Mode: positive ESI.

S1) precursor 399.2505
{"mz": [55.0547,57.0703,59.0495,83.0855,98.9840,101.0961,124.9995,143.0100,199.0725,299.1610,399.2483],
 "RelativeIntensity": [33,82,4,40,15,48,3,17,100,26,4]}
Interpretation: Tri(butoxyethyl)phosphate, CCCCOCCOP(=O)(OCCOCCCC)OCCOCCCC; C18H39O7P, [M+H]+. No standard was run. Likely class: Organic phosphoric acids and derivatives. Retention 390 s.
Peaks: m/z 399.2483 C18H40O7P+ (precursor) | m/z 299.1610 C12H28O6P+ | m/z 199.0725 C6H16O5P+ | m/z 143.0100 C2H8O5P+ | m/z 101.0961 C6H13O+ | m/z 98.9840 H4O4P+ | m/z 83.0855 C6H11+ | m/z 57.0703 C4H9+ | m/z 55.0547 C4H7+
Possible structures for C18H39O7P [M+H]+ (probability): 0.97 Tri(butoxyethyl)phosphate, CCCCOCCOP(=O)(OCCOCCCC)OCCOCCCC | 0.03 other

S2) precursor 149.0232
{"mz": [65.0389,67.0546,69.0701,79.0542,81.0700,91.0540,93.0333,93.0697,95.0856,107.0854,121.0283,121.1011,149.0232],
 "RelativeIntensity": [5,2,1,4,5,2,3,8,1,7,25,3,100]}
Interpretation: Ion formula C8H5O3+; adduct and structure open. Retention 402 s.
Peaks: m/z 149.0232 C8H5O3+ (precursor) | m/z 121.0283 C7H5O2+ (CO lost) | m/z 93.0333 C6H5O+ (C2O2 lost) | m/z 65.0389 C5H5+ (C3O3 lost)

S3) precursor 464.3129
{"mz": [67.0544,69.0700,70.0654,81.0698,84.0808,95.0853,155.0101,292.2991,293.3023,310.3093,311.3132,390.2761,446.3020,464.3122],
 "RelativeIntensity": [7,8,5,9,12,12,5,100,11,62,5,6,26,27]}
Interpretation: Likely formula C23H46NO6P ([M+H]+, ion C23H47NO6P+). Likely class: Glycerophospholipids. Retention 389 s.
Peaks: m/z 464.3122 C23H47NO6P+ (precursor) | m/z 446.3020 C23H45NO5P+ (H2O lost) | m/z 390.2761 C20H41NO4P+ (C3H6O2 lost) | m/z 310.3093 C20H40NO+ | m/z 292.2991 C20H38N+ | m/z 155.0101 C3H8O5P+ | m/z 95.0853 C7H11+ | m/z 84.0808 C5H10N+ | m/z 81.0698 C6H9+ | m/z 70.0654 C4H8N+ | m/z 69.0700 C5H9+ | m/z 67.0544 C5H7+
Possible structures for C23H46NO6P [M+H]+ (probability): 0.13 CCCCCC=CCC=CCCCCCCCCNCCOP(=O)(O)OCC(O)CO (in silico) | 0.87 other

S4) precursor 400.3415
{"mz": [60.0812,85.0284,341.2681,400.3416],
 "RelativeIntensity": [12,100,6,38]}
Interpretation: Ion formula C23H46NO4+; adduct and structure open. Likely class: Fatty Acyls. Retention 396 s.
Peaks: m/z 400.3416 C23H46NO4+ (precursor) | m/z 341.2681 C20H37O4+ (C3H9N lost) | m/z 85.0284 C4H5O2+ | m/z 60.0812 C3H10N+

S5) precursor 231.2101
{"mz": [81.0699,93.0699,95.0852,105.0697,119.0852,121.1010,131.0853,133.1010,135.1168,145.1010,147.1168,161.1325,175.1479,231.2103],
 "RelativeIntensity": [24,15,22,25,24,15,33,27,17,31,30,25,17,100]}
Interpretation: Ion formula C17H27+; adduct and structure open. Retention 388 s.
Peaks: m/z 231.2103 C17H27+ (precursor) | m/z 175.1479 C13H19+ (C4H8 lost) | m/z 161.1325 C12H17+ (C5H10 lost) | m/z 147.1168 C11H15+ (C6H12 lost) | m/z 145.1010 C11H13+ (C6H14 lost) | m/z 135.1168 C10H15+ (C7H12 lost) | m/z 133.1010 C10H13+ (C7H14 lost) | m/z 131.0853 C10H11+ | m/z 121.1010 C9H13+ | m/z 119.0852 C9H11+ | m/z 105.0697 C8H9+ | m/z 95.0852 C7H11+ | m/z 93.0699 C7H9+ | m/z 81.0699 C6H9+

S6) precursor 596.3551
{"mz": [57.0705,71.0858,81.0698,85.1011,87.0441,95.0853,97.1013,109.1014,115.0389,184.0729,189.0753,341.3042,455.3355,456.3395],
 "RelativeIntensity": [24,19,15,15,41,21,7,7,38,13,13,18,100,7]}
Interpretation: Ion formula C28H55NO10P+; adduct and structure open. Likely class: Glycerophospholipids. Retention 417 s.
Peaks: m/z 455.3355 C26H47O6+ | m/z 341.3042 C21H41O3+ | m/z 189.0753 C8H13O5+ | m/z 184.0729 C5H15NO4P+ | m/z 115.0389 C5H7O3+ | m/z 109.1014 C8H13+ | m/z 97.1013 C7H13+ | m/z 95.0853 C7H11+ | m/z 87.0441 C4H7O2+ | m/z 85.1011 C6H13+ | m/z 81.0698 C6H9+ | m/z 71.0858 C5H11+ | m/z 57.0705 C4H9+

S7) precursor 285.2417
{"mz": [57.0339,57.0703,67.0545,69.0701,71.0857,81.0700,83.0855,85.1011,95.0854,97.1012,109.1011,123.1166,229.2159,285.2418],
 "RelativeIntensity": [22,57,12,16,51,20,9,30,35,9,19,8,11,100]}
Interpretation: Lipid MG 14:0 (C17H34O4, [M+H-H2O]+), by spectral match. Compound class: monoacylglycerol. Retention 411 s.
Peaks: m/z 285.2418 C17H33O3+ (precursor) | m/z 229.2159 C14H29O2+ (C3H4O lost) | m/z 123.1166 C9H15+ | m/z 109.1011 C8H13+ | m/z 97.1012 C7H13+ | m/z 95.0854 C7H11+ | m/z 85.1011 C6H13+ | m/z 83.0855 C6H11+ | m/z 81.0700 C6H9+ | m/z 71.0857 C5H11+ | m/z 69.0701 C5H9+ | m/z 67.0545 C5H7+ | m/z 57.0703 C4H9+ | m/z 57.0339 C3H5O+

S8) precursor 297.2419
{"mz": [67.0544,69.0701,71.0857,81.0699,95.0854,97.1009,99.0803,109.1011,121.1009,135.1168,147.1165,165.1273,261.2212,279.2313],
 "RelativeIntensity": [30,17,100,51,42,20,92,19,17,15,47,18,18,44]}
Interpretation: Ion formula C18H33O3+; adduct and structure open. Retention 407 s.
Peaks: m/z 279.2313 C18H31O2+ (H2O lost) | m/z 261.2212 C18H29O+ (2 H2O lost) | m/z 165.1273 C11H17O+ | m/z 147.1165 C11H15+ | m/z 135.1168 C10H15+ | m/z 121.1009 C9H13+ | m/z 109.1011 C8H13+ | m/z 99.0803 C6H11O+ | m/z 97.1009 C7H13+ | m/z 95.0854 C7H11+ | m/z 81.0699 C6H9+ | m/z 71.0857 C5H11+ | m/z 69.0701 C5H9+ | m/z 67.0544 C5H7+

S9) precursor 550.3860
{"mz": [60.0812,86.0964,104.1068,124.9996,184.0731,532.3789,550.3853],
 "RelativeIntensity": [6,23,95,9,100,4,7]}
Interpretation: LPC 20:1, C28H56NO7P, [M+H]+; lysophosphatidylcholine by its class-specific fragments. Double-bond position and branching are not determined. Retention 417 s.
Peaks: m/z 550.3853 C28H57NO7P+ (precursor) | m/z 184.0731 C5H15NO4P+ | m/z 124.9996 C2H6O4P+ | m/z 104.1068 C5H14NO+ | m/z 86.0964 C5H12N+ | m/z 60.0812 C3H10N+

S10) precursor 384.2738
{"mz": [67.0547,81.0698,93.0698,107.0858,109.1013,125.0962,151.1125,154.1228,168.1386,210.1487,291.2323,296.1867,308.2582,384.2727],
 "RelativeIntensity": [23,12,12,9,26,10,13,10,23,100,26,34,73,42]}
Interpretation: Ion formula C21H38NO5+; adduct and structure open. Retention 401 s.
Peaks: m/z 384.2727 C21H38NO5+ (precursor) | m/z 308.2582 C19H34NO2+ (C2H4O3 lost) | m/z 291.2323 C19H31O2+ (C2H7NO3 lost) | m/z 210.1487 C12H20NO2+ | m/z 168.1386 C10H18NO+ | m/z 154.1228 C9H16NO+ | m/z 151.1125 C10H15O+ | m/z 125.0962 C8H13O+ | m/z 109.1013 C8H13+ | m/z 107.0858 C8H11+ | m/z 93.0698 C7H9+ | m/z 81.0698 C6H9+ | m/z 67.0547 C5H7+

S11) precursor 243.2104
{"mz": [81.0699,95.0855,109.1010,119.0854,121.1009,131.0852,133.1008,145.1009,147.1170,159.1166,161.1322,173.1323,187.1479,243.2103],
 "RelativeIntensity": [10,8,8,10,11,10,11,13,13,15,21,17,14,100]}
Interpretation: Ion formula C18H27+; adduct and structure open. Retention 418 s.
Peaks: m/z 243.2103 C18H27+ (precursor) | m/z 187.1479 C14H19+ (C4H8 lost) | m/z 173.1323 C13H17+ (C5H10 lost) | m/z 161.1322 C12H17+ (C6H10 lost) | m/z 159.1166 C12H15+ (C6H12 lost) | m/z 147.1170 C11H15+ (C7H12 lost) | m/z 145.1009 C11H13+ (C7H14 lost) | m/z 133.1008 C10H13+ | m/z 131.0852 C10H11+ | m/z 121.1009 C9H13+ | m/z 119.0854 C9H11+ | m/z 109.1010 C8H13+ | m/z 95.0855 C7H11+ | m/z 81.0699 C6H9+

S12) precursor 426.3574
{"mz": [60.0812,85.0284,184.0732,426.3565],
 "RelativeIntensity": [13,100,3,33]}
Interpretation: Ion formula C25H48NO4+; adduct and structure open. Likely class: Fatty Acyls. Retention 407 s.
Peaks: m/z 426.3565 C25H48NO4+ (precursor) | m/z 85.0284 C4H5O2+ | m/z 60.0812 C3H10N+

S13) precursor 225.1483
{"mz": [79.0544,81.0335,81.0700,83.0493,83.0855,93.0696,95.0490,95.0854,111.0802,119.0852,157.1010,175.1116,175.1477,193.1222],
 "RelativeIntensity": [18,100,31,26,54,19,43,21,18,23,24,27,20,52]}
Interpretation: Likely formula C13H20O3 ([M+H]+, ion C13H21O3+). Retention 400 s.
Peaks: m/z 193.1222 C12H17O2+ (CH4O lost) | m/z 175.1116 C12H15O+ (CH6O2 lost) | m/z 157.1010 C12H13+ (CH8O3 lost) | m/z 119.0852 C9H11+ | m/z 111.0802 C7H11O+ | m/z 95.0854 C7H11+ | m/z 95.0490 C6H7O+ | m/z 93.0696 C7H9+ | m/z 83.0855 C6H11+ | m/z 83.0493 C5H7O+ | m/z 81.0700 C6H9+ | m/z 81.0335 C5H5O+ | m/z 79.0544 C6H7+
Possible structures for C13H20O3 [M+H]+ (probability): 0.35 methyl 8-(furan-2-yl)octanoate, COC(=O)CCCCCCCc1ccco1 | 0.65 other

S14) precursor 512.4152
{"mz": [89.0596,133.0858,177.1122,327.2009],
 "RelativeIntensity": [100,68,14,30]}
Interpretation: Likely formula C26H54O8 ([M+NH4]+, ion C26H58NO8+). Retention 417 s.
Peaks: m/z 327.2009 C14H31O8+ | m/z 177.1122 C8H17O4+ | m/z 133.0858 C6H13O3+ | m/z 89.0596 C4H9O2+
Possible structures for C26H54O8 [M+NH4]+ (probability): 0.30 Dodecylheptaglycol, CCCCCCCCCCCCOCCOCCOCCOCCOCCOCCOCCO | 0.05 CCCCCCCCCCC(C)OCCOCCOCCOCCOCCOCCOCCO (in silico) | 0.65 other

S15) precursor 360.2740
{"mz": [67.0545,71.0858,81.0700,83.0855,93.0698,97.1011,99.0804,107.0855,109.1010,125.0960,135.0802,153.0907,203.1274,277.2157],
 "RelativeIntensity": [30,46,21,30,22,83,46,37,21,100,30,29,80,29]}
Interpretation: Tentative composition C19H38NO5+. Retention 393 s.
Peaks: m/z 277.2157 C18H29O2+ (CH9NO3 lost) | m/z 203.1274 C10H19O4+ | m/z 153.0907 C9H13O2+ | m/z 135.0802 C9H11O+ | m/z 125.0960 C8H13O+ | m/z 109.1010 C8H13+ | m/z 107.0855 C8H11+ | m/z 99.0804 C6H11O+ | m/z 97.1011 C7H13+ | m/z 93.0698 C7H9+ | m/z 83.0855 C6H11+ | m/z 81.0700 C6H9+ | m/z 71.0858 C5H11+ | m/z 67.0545 C5H7+

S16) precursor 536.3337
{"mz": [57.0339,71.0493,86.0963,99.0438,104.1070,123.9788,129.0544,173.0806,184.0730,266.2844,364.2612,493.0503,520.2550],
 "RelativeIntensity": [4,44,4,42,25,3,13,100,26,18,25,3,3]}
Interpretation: Ion formula C26H51NO8P+; adduct and structure open. Likely class: Glycerophospholipids. Retention 399 s.
Peaks: m/z 364.2612 C18H39NO4P+ | m/z 266.2844 C18H36N+ | m/z 184.0730 C5H15NO4P+ | m/z 173.0806 C8H13O4+ | m/z 129.0544 C6H9O3+ | m/z 104.1070 C5H14NO+ | m/z 99.0438 C5H7O2+ | m/z 71.0493 C4H7O+

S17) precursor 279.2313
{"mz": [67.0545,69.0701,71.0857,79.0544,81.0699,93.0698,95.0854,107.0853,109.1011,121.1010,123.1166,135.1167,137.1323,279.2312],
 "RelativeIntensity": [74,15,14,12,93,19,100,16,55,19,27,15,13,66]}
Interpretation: Ion formula C18H31O2+; adduct and structure open. Likely class: Fatty Acyls. Retention 406 s.
Peaks: m/z 279.2312 C18H31O2+ (precursor) | m/z 137.1323 C10H17+ | m/z 135.1167 C10H15+ | m/z 123.1166 C9H15+ | m/z 121.1010 C9H13+ | m/z 109.1011 C8H13+ | m/z 107.0853 C8H11+ | m/z 95.0854 C7H11+ | m/z 93.0698 C7H9+ | m/z 81.0699 C6H9+ | m/z 79.0544 C6H7+ | m/z 71.0857 C5H11+ | m/z 69.0701 C5H9+ | m/z 67.0545 C5H7+

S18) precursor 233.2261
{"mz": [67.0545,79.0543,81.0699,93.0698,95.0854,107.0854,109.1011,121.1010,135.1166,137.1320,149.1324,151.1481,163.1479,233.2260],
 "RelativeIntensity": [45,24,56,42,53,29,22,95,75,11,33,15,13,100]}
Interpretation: Ion formula C17H29+; adduct and structure open. Retention 411 s.
Peaks: m/z 233.2260 C17H29+ (precursor) | m/z 163.1479 C12H19+ (C5H10 lost) | m/z 151.1481 C11H19+ (C6H10 lost) | m/z 149.1324 C11H17+ (C6H12 lost) | m/z 137.1320 C10H17+ (C7H12 lost) | m/z 135.1166 C10H15+ (C7H14 lost) | m/z 121.1010 C9H13+ | m/z 109.1011 C8H13+ | m/z 107.0854 C8H11+ | m/z 95.0854 C7H11+ | m/z 93.0698 C7H9+ | m/z 81.0699 C6H9+ | m/z 79.0543 C6H7+ | m/z 67.0545 C5H7+

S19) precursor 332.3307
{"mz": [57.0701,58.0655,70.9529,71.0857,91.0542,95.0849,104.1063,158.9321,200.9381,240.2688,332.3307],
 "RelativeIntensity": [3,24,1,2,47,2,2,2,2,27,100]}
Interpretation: Ion formula C23H42N+; adduct and structure open. Likely class: Benzene and substituted derivatives. Retention 409 s.
Peaks: m/z 332.3307 C23H42N+ (precursor) | m/z 240.2688 C16H34N+ (C7H8 lost) | m/z 95.0849 C7H11+ | m/z 91.0542 C7H7+ | m/z 58.0655 C3H8N+ | m/z 57.0701 C4H9+

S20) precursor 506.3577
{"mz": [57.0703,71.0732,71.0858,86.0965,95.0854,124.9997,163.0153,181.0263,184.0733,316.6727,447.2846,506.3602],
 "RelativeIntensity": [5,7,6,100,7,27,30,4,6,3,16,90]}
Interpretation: Ion formula C26H53NO6P+; adduct and structure open. Likely class: Glycerophospholipids. Retention 410 s.
Peaks: m/z 506.3602 C26H53NO6P+ (precursor) | m/z 184.0733 C5H15NO4P+ | m/z 181.0263 C5H10O5P+ | m/z 163.0153 C5H8O4P+ | m/z 124.9997 C2H6O4P+ | m/z 95.0854 C7H11+ | m/z 86.0965 C5H12N+ | m/z 71.0858 C5H11+ | m/z 57.0703 C4H9+

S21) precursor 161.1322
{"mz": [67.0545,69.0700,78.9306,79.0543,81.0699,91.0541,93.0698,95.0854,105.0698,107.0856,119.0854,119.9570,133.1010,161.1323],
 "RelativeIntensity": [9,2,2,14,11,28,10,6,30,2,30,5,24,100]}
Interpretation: Ion formula C12H17+; adduct and structure open. Retention 387 s.
Peaks: m/z 161.1323 C12H17+ (precursor) | m/z 133.1010 C10H13+ (C2H4 lost) | m/z 119.0854 C9H11+ (C3H6 lost) | m/z 107.0856 C8H11+ (C4H6 lost) | m/z 105.0698 C8H9+ (C4H8 lost) | m/z 95.0854 C7H11+ (C5H6 lost) | m/z 93.0698 C7H9+ (C5H8 lost) | m/z 91.0541 C7H7+ (C5H10 lost) | m/z 81.0699 C6H9+ (C6H8 lost) | m/z 79.0543 C6H7+ (C6H10 lost) | m/z 69.0700 C5H9+ (C7H8 lost) | m/z 67.0545 C5H7+ (C7H10 lost)

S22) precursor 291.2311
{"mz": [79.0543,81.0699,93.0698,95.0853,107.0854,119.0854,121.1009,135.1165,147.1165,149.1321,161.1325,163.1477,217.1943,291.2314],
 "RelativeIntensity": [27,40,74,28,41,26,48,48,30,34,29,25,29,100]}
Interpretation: Ion formula C19H31O2+; adduct and structure open. Retention 400 s.
Peaks: m/z 291.2314 C19H31O2+ (precursor) | m/z 217.1943 C16H25+ (C3H6O2 lost) | m/z 163.1477 C12H19+ | m/z 161.1325 C12H17+ | m/z 149.1321 C11H17+ | m/z 147.1165 C11H15+ | m/z 135.1165 C10H15+ | m/z 121.1009 C9H13+ | m/z 119.0854 C9H11+ | m/z 107.0854 C8H11+ | m/z 95.0853 C7H11+ | m/z 93.0698 C7H9+ | m/z 81.0699 C6H9+ | m/z 79.0543 C6H7+

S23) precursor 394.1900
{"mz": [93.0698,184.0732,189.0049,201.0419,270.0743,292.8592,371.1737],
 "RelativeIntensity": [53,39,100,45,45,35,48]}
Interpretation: Unknown. Retention 412 s.

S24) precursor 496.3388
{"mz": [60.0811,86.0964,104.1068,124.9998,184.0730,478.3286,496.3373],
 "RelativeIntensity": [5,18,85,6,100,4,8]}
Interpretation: LPC 16:0, C24H50NO7P, [M+H]+; lysophosphatidylcholine by its class-specific fragments. Retention 395 s.
Peaks: m/z 496.3373 C24H51NO7P+ (precursor) | m/z 184.0730 C5H15NO4P+ | m/z 124.9998 C2H6O4P+ | m/z 104.1068 C5H14NO+ | m/z 86.0964 C5H12N+ | m/z 60.0811 C3H10N+

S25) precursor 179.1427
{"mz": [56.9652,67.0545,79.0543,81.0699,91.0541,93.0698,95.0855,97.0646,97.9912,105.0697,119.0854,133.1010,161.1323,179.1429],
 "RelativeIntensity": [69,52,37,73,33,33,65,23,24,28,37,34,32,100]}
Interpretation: Ion formula C12H19O+; adduct and structure open. Retention 391 s.
Peaks: m/z 179.1429 C12H19O+ (precursor) | m/z 161.1323 C12H17+ (H2O lost) | m/z 133.1010 C10H13+ (C2H6O lost) | m/z 119.0854 C9H11+ (C3H8O lost) | m/z 105.0697 C8H9+ (C4H10O lost) | m/z 97.0646 C6H9O+ (C6H10 lost) | m/z 95.0855 C7H11+ (C5H8O lost) | m/z 93.0698 C7H9+ (C5H10O lost) | m/z 91.0541 C7H7+ (C5H12O lost) | m/z 81.0699 C6H9+ (C6H10O lost) | m/z 79.0543 C6H7+ | m/z 67.0545 C5H7+

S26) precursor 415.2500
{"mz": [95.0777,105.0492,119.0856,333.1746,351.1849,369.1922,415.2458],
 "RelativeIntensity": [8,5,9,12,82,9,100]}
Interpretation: Not annotated. Retention 390 s.

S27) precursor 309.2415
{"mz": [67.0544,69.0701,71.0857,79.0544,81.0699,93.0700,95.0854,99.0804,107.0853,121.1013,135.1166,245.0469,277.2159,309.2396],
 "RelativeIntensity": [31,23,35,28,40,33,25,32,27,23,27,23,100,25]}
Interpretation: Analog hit: FA 18:3;O | [M+H]+ | delta +14.0157 | +CH2. Likely C19H32O3, observed as [M+H]+. Reads as one more CH2 (methylated form or homolog). Treat the relationship as a lead only. Retention 405 s.
Peaks: m/z 309.2396 C19H33O3+ (precursor) | m/z 277.2159 C18H29O2+ (CH4O lost) | m/z 135.1166 C10H15+ | m/z 121.1013 C9H13+ | m/z 107.0853 C8H11+ | m/z 99.0804 C6H11O+ | m/z 95.0854 C7H11+ | m/z 93.0700 C7H9+ | m/z 81.0699 C6H9+ | m/z 79.0544 C6H7+ | m/z 71.0857 C5H11+ | m/z 69.0701 C5H9+ | m/z 67.0544 C5H7+

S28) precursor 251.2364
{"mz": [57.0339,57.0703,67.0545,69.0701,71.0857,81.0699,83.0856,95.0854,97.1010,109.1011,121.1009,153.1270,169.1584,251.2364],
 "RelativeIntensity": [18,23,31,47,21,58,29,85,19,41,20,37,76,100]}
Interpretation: Likely formula C17H30O ([M+H]+, ion C17H31O+). Likely class: Organooxygen compounds. Retention 411 s.
Peaks: m/z 251.2364 C17H31O+ (precursor) | m/z 169.1584 C11H21O+ (C6H10 lost) | m/z 153.1270 C10H17O+ (C7H14 lost) | m/z 121.1009 C9H13+ | m/z 109.1011 C8H13+ | m/z 97.1010 C7H13+ | m/z 95.0854 C7H11+ | m/z 83.0856 C6H11+ | m/z 81.0699 C6H9+ | m/z 71.0857 C5H11+ | m/z 69.0701 C5H9+ | m/z 67.0545 C5H7+ | m/z 57.0703 C4H9+ | m/z 57.0339 C3H5O+
Possible structures for C17H30O [M+H]+ (probability): 0.11 CCCCCCCCC(=O)C=CC1CCCCC1 (in silico) | 0.89 other

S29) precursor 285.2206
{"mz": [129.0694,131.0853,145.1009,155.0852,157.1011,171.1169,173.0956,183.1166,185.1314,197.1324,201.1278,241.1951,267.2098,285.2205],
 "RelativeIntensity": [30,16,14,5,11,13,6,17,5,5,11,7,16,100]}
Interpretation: Ion formula C20H29O+; adduct and structure open. Retention 393 s.
Peaks: m/z 285.2205 C20H29O+ (precursor) | m/z 267.2098 C20H27+ (H2O lost) | m/z 241.1951 C18H25+ (C2H4O lost) | m/z 201.1278 C14H17O+ (C6H12 lost) | m/z 197.1324 C15H17+ (C5H12O lost) | m/z 185.1314 C14H17+ | m/z 183.1166 C14H15+ | m/z 173.0956 C12H13O+ | m/z 171.1169 C13H15+ | m/z 157.1011 C12H13+ | m/z 155.0852 C12H11+ | m/z 145.1009 C11H13+ | m/z 131.0853 C10H11+ | m/z 129.0694 C10H9+

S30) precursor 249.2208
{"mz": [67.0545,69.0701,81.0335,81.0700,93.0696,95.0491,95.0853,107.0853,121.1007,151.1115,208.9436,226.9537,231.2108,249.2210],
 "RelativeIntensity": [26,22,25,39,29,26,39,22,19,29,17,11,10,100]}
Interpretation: Ion formula C17H29O+; adduct and structure open. Retention 395 s.
Peaks: m/z 249.2210 C17H29O+ (precursor) | m/z 231.2108 C17H27+ (H2O lost) | m/z 151.1115 C10H15O+ (C7H14 lost) | m/z 121.1007 C9H13+ | m/z 107.0853 C8H11+ | m/z 95.0853 C7H11+ | m/z 95.0491 C6H7O+ | m/z 93.0696 C7H9+ | m/z 81.0700 C6H9+ | m/z 81.0335 C5H5O+ | m/z 69.0701 C5H9+ | m/z 67.0545 C5H7+

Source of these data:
Organism or sample type: Mus musculus
Instrument: Q Exactive
Study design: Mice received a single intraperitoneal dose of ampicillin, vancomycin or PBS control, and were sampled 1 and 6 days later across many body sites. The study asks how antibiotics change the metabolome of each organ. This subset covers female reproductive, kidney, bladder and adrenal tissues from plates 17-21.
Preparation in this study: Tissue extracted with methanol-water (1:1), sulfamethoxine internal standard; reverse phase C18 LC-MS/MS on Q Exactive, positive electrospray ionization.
Sex: female
Material: ovary
Extract: methanol-water (1:1)
Method: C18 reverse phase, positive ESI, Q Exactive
Title: ABX 3D Mouse Plates 17-21
